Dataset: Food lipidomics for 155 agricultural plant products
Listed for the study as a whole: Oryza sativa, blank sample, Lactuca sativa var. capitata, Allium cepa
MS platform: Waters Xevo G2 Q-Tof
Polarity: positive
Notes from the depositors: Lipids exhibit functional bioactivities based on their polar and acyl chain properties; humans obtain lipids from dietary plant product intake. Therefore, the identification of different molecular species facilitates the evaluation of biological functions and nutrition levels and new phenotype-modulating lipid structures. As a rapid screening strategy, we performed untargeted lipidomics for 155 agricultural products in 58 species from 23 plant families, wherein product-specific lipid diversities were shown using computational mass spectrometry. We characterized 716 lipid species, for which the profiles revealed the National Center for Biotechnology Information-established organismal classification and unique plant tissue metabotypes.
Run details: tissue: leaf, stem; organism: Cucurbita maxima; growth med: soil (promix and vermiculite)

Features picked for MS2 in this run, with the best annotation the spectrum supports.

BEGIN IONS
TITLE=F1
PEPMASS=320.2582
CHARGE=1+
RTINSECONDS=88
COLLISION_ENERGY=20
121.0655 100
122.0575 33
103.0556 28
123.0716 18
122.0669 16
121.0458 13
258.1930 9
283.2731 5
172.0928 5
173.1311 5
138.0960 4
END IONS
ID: Composition C20H34NO2+; not identified further. Estimated probability 0.95.
Assigned peaks: 103.0556: C8H7+ | 121.0655: C8H9O+ | 173.1311: C13H17+

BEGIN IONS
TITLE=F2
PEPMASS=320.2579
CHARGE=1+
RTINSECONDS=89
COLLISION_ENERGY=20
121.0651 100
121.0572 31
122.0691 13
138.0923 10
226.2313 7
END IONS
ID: Composition C20H34NO2+; not identified further. Estimated probability 0.96.
Assigned peaks: 121.0651: C8H9O+ | 138.0923: C8H12NO+

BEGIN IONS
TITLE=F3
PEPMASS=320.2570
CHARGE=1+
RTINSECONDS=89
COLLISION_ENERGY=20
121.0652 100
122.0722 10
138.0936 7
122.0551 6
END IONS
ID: Composition C20H34NO2+; not identified further. Estimated probability 1.00.
Assigned peaks: 121.0652: C8H9O+

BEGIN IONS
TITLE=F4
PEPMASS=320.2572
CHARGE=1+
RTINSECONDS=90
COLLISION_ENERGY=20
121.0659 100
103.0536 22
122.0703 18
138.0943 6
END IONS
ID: Composition C20H34NO2+; not identified further. Estimated probability 1.00.
Assigned peaks: 103.0536: C8H7+ | 121.0659: C8H9O+

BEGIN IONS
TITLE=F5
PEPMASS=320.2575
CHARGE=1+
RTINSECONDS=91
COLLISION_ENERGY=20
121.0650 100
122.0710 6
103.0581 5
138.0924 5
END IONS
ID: Composition C20H34NO2+; not identified further. Likely class: Phenols. Estimated probability 1.00.
Assigned peaks: 121.0650: C8H9O+ | 138.0924: C8H12NO+

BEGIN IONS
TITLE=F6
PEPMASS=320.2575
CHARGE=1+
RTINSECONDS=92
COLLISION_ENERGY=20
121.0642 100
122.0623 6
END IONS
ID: Composition C20H34NO2+; not identified further. Likely class: Phenols. Estimated probability 1.00.
Assigned peaks: 121.0642: C8H9O+

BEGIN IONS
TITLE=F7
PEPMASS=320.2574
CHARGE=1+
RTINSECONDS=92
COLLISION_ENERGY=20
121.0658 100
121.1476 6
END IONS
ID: Composition C20H34NO2+; not identified further. Likely class: Phenols. Estimated probability 1.00.
Assigned peaks: 121.0658: C8H9O+

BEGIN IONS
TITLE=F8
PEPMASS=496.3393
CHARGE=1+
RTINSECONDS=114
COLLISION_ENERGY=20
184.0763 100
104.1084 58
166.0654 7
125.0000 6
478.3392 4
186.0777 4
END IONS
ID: C24H51NO7P, seen as [M]+: LPC 16:0.
Assigned peaks: 104.1084: C5H14NO+ | 125.0000: C2H6O4P+ | 184.0763: C12H10NO+

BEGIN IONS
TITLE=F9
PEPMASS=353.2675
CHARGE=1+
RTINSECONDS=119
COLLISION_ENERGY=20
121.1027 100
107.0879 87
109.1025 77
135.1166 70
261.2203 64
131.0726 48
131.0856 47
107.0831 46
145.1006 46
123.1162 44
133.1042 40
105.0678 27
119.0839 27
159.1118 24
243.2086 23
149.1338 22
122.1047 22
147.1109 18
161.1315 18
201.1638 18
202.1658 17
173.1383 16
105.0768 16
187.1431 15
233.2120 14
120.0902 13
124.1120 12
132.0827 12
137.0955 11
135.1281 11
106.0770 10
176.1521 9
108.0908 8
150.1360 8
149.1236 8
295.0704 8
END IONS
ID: Composition C21H37O4+; not identified further. Estimated probability 0.93.
Assigned peaks: 109.1025: C8H13+ | 119.0839: C9H11+ | 123.1162: C9H15+ | 131.0856: C10H11+ | 135.1166: C10H15+ | 137.0955: C9H13O+ | 145.1006: C11H13+ | 149.1338: C11H17+ | 161.1315: C12H17+ | 233.2120: C13H29O3+ | 243.2086: C18H27+ | 261.2203: C18H29O+ (loss of C3H8O3)

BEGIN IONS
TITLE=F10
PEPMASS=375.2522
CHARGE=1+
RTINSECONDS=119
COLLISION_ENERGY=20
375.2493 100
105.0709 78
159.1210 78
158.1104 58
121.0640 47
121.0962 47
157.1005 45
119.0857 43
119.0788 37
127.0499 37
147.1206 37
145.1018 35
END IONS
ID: Composition C21H36NaO4+; not identified further. Another ion of the same compound would help confirm this. Estimated probability 0.91.
Assigned peaks: 105.0709: C8H9+ | 119.0857: C9H11+ | 145.1018: C11H13+ | 375.2493: C21H36NaO4+ precursor

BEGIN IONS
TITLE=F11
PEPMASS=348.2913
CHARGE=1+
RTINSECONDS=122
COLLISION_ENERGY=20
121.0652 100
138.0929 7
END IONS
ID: Composition C22H38NO2+; not identified further. Estimated probability 0.99.
Assigned peaks: 121.0652: C8H9O+ | 138.0929: C8H12NO+

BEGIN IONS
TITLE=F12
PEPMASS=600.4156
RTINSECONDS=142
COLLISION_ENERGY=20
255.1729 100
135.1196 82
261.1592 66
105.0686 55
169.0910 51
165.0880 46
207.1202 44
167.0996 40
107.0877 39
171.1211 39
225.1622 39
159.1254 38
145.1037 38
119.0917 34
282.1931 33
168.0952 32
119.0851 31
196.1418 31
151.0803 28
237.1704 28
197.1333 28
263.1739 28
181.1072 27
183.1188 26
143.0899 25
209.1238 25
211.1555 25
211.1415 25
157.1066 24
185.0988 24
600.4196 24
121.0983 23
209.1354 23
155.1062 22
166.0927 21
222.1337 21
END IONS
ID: No confident match or formula.

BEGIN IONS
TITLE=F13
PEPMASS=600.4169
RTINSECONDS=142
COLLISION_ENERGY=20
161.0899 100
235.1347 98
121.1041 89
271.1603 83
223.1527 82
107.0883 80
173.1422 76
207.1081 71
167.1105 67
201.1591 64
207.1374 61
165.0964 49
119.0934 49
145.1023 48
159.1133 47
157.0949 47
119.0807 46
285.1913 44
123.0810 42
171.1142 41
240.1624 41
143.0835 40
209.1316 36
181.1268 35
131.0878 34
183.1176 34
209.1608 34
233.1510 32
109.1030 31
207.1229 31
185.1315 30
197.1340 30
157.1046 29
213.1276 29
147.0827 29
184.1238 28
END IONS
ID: Unassigned.

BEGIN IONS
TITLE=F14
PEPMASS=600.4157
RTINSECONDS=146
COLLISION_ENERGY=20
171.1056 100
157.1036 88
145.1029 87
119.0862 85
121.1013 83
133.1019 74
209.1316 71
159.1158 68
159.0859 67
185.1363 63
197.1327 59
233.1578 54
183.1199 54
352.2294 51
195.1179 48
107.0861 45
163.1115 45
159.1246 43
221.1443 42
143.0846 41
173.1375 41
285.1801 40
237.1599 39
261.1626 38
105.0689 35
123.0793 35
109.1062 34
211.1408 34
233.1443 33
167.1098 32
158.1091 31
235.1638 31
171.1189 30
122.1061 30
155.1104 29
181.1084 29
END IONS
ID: Not annotated.

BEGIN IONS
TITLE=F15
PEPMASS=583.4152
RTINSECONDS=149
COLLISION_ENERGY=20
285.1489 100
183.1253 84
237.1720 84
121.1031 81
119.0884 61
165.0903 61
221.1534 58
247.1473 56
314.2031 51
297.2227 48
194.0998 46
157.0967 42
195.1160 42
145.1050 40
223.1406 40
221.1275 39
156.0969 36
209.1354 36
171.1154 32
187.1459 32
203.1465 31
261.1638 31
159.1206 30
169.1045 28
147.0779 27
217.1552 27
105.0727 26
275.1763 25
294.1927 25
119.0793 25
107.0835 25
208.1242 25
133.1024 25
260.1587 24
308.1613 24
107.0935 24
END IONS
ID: Not annotated.

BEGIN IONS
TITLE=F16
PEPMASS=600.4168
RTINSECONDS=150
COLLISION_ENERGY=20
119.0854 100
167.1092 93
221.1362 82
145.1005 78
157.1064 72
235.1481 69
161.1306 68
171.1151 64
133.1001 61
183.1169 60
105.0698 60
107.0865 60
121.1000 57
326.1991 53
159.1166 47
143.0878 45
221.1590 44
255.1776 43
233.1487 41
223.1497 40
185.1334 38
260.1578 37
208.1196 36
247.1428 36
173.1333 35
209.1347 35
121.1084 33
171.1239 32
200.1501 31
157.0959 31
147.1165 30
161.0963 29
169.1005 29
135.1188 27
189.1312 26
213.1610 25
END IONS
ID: Not annotated.

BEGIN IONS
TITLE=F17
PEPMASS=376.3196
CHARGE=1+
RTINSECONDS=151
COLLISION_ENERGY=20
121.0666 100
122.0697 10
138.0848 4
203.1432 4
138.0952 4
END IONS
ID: Composition C24H42NO2+; not identified further. Likely class: Phenols. Estimated probability 1.00.
Assigned peaks: 121.0666: C8H9O+ | 203.1432: C14H19O+

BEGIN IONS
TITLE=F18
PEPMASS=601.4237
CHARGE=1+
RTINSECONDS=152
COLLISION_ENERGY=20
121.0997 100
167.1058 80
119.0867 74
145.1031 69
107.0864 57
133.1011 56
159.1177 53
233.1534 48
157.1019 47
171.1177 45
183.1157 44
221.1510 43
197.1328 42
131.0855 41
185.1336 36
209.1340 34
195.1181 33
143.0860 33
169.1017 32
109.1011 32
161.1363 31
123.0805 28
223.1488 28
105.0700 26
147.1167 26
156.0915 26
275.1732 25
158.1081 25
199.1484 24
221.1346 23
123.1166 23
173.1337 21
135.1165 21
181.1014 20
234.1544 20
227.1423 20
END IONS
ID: Composition C40H57O4+; not identified further. Likely class: Prenol lipids. Estimated probability 1.00.
Assigned peaks: 105.0700: C8H9+ | 107.0864: C8H11+ | 109.1011: C8H13+ | 119.0867: C9H11+ | 123.0805: C8H11O+ | 123.1166: C9H15+ | 131.0855: C10H11+ | 133.1011: C10H13+ | 135.1165: C10H15+ | 143.0860: C11H11+ | 147.1167: C11H15+ | 157.1019: C12H13+ | 159.1177: C12H15+ | 167.1058: C10H15O2+ | 169.1017: C13H13+ | 171.1177: C13H15+ | 173.1337: C13H17+ | 181.1014: C14H13+ | 183.1157: C14H15+ | 185.1336: C14H17+ | 195.1181: C15H15+ | 197.1328: C15H17+ | 199.1484: C15H19+ | 209.1340: C16H17+ | 221.1346: C17H17+ | 223.1488: C17H19+ | 227.1423: C16H19O+ | 233.1534: C15H21O2+
